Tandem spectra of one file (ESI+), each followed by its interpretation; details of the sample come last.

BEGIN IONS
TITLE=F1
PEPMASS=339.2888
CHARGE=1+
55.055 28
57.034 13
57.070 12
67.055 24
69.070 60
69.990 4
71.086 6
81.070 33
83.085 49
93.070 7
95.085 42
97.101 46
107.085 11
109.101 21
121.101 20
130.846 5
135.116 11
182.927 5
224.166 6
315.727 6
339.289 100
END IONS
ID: The ion is C21H39O3+. Class: Glycerolipids. Confidence 1.00. RT = 388 s.
Assigned peaks: m/z 339.289 C21H39O3+ precursor | m/z 135.116 C10H15+ | m/z 121.101 C9H13+ | m/z 109.101 C8H13+ | m/z 107.085 C8H11+ | m/z 97.101 C7H13+ | m/z 95.085 C7H11+ | m/z 93.070 C7H9+ | m/z 83.085 C6H11+ | m/z 81.070 C6H9+ | m/z 71.086 C5H11+ | m/z 69.070 C5H9+ | m/z 67.055 C5H7+ | m/z 57.070 C4H9+ | m/z 57.034 C3H5O+ | m/z 55.055 C4H7+

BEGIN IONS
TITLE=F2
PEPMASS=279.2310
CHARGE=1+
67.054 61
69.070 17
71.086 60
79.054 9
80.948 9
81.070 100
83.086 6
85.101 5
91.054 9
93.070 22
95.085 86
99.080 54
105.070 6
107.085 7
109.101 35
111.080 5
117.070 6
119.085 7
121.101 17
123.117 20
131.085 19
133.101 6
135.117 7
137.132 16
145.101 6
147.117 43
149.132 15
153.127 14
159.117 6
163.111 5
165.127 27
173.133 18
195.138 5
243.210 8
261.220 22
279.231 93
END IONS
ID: The ion is C18H31O2+. Class: Fatty Acyls. May be an in-source fragment. Confidence 1.00. RT = 408 s.
Assigned peaks: m/z 279.231 C18H31O2+ precursor | m/z 261.220 C18H29O+ (loss of H2O) | m/z 243.210 C18H27+ (loss of 2 H2O) | m/z 195.138 C12H19O2+ (loss of C6H12) | m/z 165.127 C11H17O+ | m/z 163.111 C11H15O+ | m/z 153.127 C10H17O+ | m/z 149.132 C11H17+ | m/z 147.117 C11H15+ | m/z 145.101 C11H13+ | m/z 137.132 C10H17+ | m/z 135.117 C10H15+ | m/z 133.101 C10H13+ | m/z 131.085 C10H11+ | m/z 123.117 C9H15+ | m/z 121.101 C9H13+ | m/z 119.085 C9H11+ | m/z 117.070 C9H9+ | m/z 111.080 C7H11O+ | m/z 109.101 C8H13+ | m/z 107.085 C8H11+ | m/z 105.070 C8H9+ | m/z 99.080 C6H11O+ | m/z 95.085 C7H11+ | m/z 93.070 C7H9+ | m/z 91.054 C7H7+ | m/z 85.101 C6H13+ | m/z 83.086 C6H11+ | m/z 81.070 C6H9+ | m/z 79.054 C6H7+ | m/z 71.086 C5H11+ | m/z 69.070 C5H9+ | m/z 67.054 C5H7+

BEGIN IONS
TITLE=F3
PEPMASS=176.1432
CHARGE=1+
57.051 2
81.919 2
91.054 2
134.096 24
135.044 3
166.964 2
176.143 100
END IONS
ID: The ion is C12H18N+. Confidence 0.99. RT = 427 s.
Assigned peaks: m/z 176.143 C12H18N+ precursor | m/z 134.096 C9H12N+ (loss of C3H6) | m/z 91.054 C7H7+ (loss of C5H11N)

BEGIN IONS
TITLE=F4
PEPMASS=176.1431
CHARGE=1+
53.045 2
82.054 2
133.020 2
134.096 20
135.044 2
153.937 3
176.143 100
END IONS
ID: The ion is C12H18N+. Confidence 0.99. RT = 441 s.
Assigned peaks: m/z 176.143 C12H18N+ precursor | m/z 134.096 C9H12N+ (loss of C3H6)

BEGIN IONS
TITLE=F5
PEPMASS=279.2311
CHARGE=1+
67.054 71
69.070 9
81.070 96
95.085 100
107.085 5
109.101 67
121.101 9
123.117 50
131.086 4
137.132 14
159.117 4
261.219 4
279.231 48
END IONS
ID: The ion is C18H31O2+. Class: Fatty Acyls. Confidence 1.00. RT = 447 s.
Assigned peaks: m/z 279.231 C18H31O2+ precursor | m/z 137.132 C10H17+ | m/z 131.086 C10H11+ | m/z 123.117 C9H15+ | m/z 121.101 C9H13+ | m/z 109.101 C8H13+ | m/z 107.085 C8H11+ | m/z 95.085 C7H11+ | m/z 81.070 C6H9+ | m/z 69.070 C5H9+ | m/z 67.054 C5H7+

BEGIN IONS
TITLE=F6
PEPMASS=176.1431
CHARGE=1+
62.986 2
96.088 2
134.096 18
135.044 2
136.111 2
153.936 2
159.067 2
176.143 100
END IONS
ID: The ion is C12H18N+. Confidence 0.94. RT = 456 s.
Assigned peaks: m/z 176.143 C12H18N+ precursor | m/z 136.111 C9H14N+ (loss of C3H4) | m/z 134.096 C9H12N+ (loss of C3H6)

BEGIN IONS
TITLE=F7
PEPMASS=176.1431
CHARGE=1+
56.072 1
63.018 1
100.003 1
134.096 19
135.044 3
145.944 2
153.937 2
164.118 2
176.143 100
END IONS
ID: The ion is C12H18N+. Confidence 0.99. RT = 466 s.
Assigned peaks: m/z 176.143 C12H18N+ precursor | m/z 134.096 C9H12N+ (loss of C3H6)

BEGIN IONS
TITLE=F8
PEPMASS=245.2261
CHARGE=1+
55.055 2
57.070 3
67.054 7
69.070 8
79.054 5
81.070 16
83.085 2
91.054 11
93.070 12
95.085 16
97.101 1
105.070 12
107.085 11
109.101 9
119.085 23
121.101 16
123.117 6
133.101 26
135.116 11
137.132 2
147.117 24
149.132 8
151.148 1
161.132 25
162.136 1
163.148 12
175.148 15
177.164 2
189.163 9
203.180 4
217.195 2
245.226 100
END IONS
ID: The ion is C18H29+. Confidence 1.00. RT = 472 s.
Assigned peaks: m/z 245.226 C18H29+ precursor | m/z 217.195 C16H25+ (loss of C2H4) | m/z 189.163 C14H21+ (loss of C4H8) | m/z 177.164 C13H21+ (loss of C5H8) | m/z 175.148 C13H19+ (loss of C5H10) | m/z 163.148 C12H19+ (loss of C6H10) | m/z 161.132 C12H17+ (loss of C6H12) | m/z 151.148 C11H19+ (loss of C7H10) | m/z 149.132 C11H17+ (loss of C7H12) | m/z 147.117 C11H15+ (loss of C7H14) | m/z 137.132 C10H17+ | m/z 135.116 C10H15+ | m/z 133.101 C10H13+ | m/z 123.117 C9H15+ | m/z 121.101 C9H13+ | m/z 119.085 C9H11+ | m/z 109.101 C8H13+ | m/z 107.085 C8H11+ | m/z 105.070 C8H9+ | m/z 97.101 C7H13+ | m/z 95.085 C7H11+ | m/z 93.070 C7H9+ | m/z 91.054 C7H7+ | m/z 83.085 C6H11+ | m/z 81.070 C6H9+ | m/z 79.054 C6H7+ | m/z 69.070 C5H9+ | m/z 67.054 C5H7+ | m/z 57.070 C4H9+ | m/z 55.055 C4H7+

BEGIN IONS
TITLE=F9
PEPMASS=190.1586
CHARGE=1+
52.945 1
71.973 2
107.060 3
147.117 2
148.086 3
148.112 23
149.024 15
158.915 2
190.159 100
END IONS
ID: The ion is C13H20N+. Confidence 1.00. RT = 481 s.
Assigned peaks: m/z 190.159 C13H20N+ precursor | m/z 148.112 C10H14N+ (loss of C3H6) | m/z 147.117 C11H15+ (loss of C2H5N)
Structure candidates for C13H19N [M+H]+, most likely first: 3,3-dimethyl-6-propan-2-yl-1,2-dihydroindole, CC(C)c1ccc2c(c1)NCC2(C)C, p=0.04 | 2-methyl-8-propan-2-yl-1,2,3,4-tetrahydroquinoline, CC1CCc2cccc(C(C)C)c2N1, p=0.04 | 3,3-dimethyl-7-propan-2-yl-1,2-dihydroindole, CC(C)c1cccc2c1NCC2(C)C, p=0.04 | not listed, p=0.88

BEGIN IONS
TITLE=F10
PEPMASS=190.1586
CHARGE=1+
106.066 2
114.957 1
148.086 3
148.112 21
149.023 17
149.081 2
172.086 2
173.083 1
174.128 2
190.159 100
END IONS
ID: The ion is C13H20N+. Confidence 1.00. RT = 491 s.
Assigned peaks: m/z 190.159 C13H20N+ precursor | m/z 174.128 C12H16N+ (loss of CH4) | m/z 148.112 C10H14N+ (loss of C3H6) | m/z 106.066 C7H8N+ (loss of C6H12)
Structure candidates for C13H19N [M+H]+, most likely first: 3,3-dimethyl-6-propan-2-yl-1,2-dihydroindole, CC(C)c1ccc2c(c1)NCC2(C)C, p=0.04 | 2-methyl-8-propan-2-yl-1,2,3,4-tetrahydroquinoline, CC1CCc2cccc(C(C)C)c2N1, p=0.04 | 3,3-dimethyl-7-propan-2-yl-1,2-dihydroindole, CC(C)c1cccc2c1NCC2(C)C, p=0.04 | not listed, p=0.88

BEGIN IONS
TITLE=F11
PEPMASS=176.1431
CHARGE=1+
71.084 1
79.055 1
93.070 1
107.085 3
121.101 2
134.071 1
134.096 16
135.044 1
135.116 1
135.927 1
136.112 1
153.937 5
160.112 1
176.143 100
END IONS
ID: The ion is C12H18N+. Confidence 0.99. RT = 500 s.
Assigned peaks: m/z 176.143 C12H18N+ precursor | m/z 160.112 C11H14N+ (loss of CH4) | m/z 136.112 C9H14N+ (loss of C3H4) | m/z 135.116 C10H15+ (loss of C2H3N) | m/z 134.096 C9H12N+ (loss of C3H6) | m/z 121.101 C9H13+ (loss of C3H5N) | m/z 107.085 C8H11+ (loss of C4H7N) | m/z 93.070 C7H9+ (loss of C5H9N) | m/z 79.055 C6H7+ (loss of C6H11N)

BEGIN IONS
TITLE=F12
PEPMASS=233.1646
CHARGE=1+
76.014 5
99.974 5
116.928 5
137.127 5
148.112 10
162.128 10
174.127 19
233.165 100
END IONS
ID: The ion is C14H21N2O+. Confidence 0.99. RT = 507 s.
Assigned peaks: m/z 233.165 C14H21N2O+ precursor | m/z 174.127 C12H16N+ (loss of C2H5NO) | m/z 162.128 C11H16N+ (loss of C3H5NO) | m/z 148.112 C10H14N+ (loss of C4H7NO)

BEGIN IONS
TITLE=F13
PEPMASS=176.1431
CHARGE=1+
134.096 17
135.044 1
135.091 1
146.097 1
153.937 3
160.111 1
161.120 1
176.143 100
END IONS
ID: The ion is C12H18N+. Confidence 1.00. RT = 521 s.
Assigned peaks: m/z 176.143 C12H18N+ precursor | m/z 160.111 C11H14N+ (loss of CH4) | m/z 146.097 C10H12N+ (loss of C2H6) | m/z 134.096 C9H12N+ (loss of C3H6)

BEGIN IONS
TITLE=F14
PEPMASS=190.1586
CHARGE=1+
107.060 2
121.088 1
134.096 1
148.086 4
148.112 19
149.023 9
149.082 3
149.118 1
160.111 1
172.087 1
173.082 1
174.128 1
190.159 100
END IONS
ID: The ion is C13H20N+. Confidence 1.00. RT = 522 s.
Assigned peaks: m/z 190.159 C13H20N+ precursor | m/z 174.128 C12H16N+ (loss of CH4) | m/z 160.111 C11H14N+ (loss of C2H6) | m/z 148.112 C10H14N+ (loss of C3H6) | m/z 134.096 C9H12N+ (loss of C4H8)
Structure candidates for C13H19N [M+H]+, most likely first: 3,3-dimethyl-6-propan-2-yl-1,2-dihydroindole, CC(C)c1ccc2c(c1)NCC2(C)C, p=0.04 | 2-methyl-8-propan-2-yl-1,2,3,4-tetrahydroquinoline, CC1CCc2cccc(C(C)C)c2N1, p=0.04 | 3,3-dimethyl-7-propan-2-yl-1,2-dihydroindole, CC(C)c1cccc2c1NCC2(C)C, p=0.04 | not listed, p=0.88

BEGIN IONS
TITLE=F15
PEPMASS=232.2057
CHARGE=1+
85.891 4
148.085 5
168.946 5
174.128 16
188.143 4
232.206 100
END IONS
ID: The ion is C16H26N+. Confidence 0.98. RT = 528 s.
Assigned peaks: m/z 232.206 C16H26N+ precursor | m/z 188.143 C13H18N+ (loss of C3H8) | m/z 174.128 C12H16N+ (loss of C4H10)

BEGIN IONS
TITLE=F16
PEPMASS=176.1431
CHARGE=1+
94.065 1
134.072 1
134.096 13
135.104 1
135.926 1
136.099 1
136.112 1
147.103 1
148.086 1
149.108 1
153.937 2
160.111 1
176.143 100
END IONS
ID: The ion is C12H18N+. Confidence 1.00. RT = 534 s.
Assigned peaks: m/z 176.143 C12H18N+ precursor | m/z 160.111 C11H14N+ (loss of CH4) | m/z 136.112 C9H14N+ (loss of C3H4) | m/z 134.096 C9H12N+ (loss of C3H6) | m/z 94.065 C6H8N+ (loss of C6H10)

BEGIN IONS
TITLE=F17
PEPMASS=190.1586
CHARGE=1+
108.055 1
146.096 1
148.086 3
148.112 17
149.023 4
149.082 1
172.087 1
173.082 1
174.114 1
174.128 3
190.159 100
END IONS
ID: The ion is C13H20N+. Confidence 1.00. RT = 544 s.
Assigned peaks: m/z 190.159 C13H20N+ precursor | m/z 174.128 C12H16N+ (loss of CH4) | m/z 148.112 C10H14N+ (loss of C3H6) | m/z 146.096 C10H12N+ (loss of C3H8)
Structure candidates for C13H19N [M+H]+, most likely first: 3,3-dimethyl-6-propan-2-yl-1,2-dihydroindole, CC(C)c1ccc2c(c1)NCC2(C)C, p=0.04 | 2-methyl-8-propan-2-yl-1,2,3,4-tetrahydroquinoline, CC1CCc2cccc(C(C)C)c2N1, p=0.04 | 3,3-dimethyl-7-propan-2-yl-1,2-dihydroindole, CC(C)c1cccc2c1NCC2(C)C, p=0.04 | not listed, p=0.88

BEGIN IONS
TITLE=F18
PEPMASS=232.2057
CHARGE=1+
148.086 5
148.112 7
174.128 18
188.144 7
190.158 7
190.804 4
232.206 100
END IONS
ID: The ion is C16H26N+. Confidence 1.00. RT = 549 s.
Assigned peaks: m/z 232.206 C16H26N+ precursor | m/z 190.158 C13H20N+ (loss of C3H6) | m/z 188.144 C13H18N+ (loss of C3H8) | m/z 174.128 C12H16N+ (loss of C4H10) | m/z 148.112 C10H14N+ (loss of C6H12)

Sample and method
Organism or sample type: Rattus norvegicus
Acquired on: Q Exactive
Preparation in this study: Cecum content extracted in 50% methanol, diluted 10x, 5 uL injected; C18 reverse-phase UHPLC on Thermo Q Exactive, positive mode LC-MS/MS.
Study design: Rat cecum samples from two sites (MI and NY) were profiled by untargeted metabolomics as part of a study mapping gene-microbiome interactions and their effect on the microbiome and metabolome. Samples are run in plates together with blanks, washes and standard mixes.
Extract: 50% MeOH
Setting: site NY
Method: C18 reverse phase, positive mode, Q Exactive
Material: cecum
Study: CMI - SEED - Cecum Metabolomics
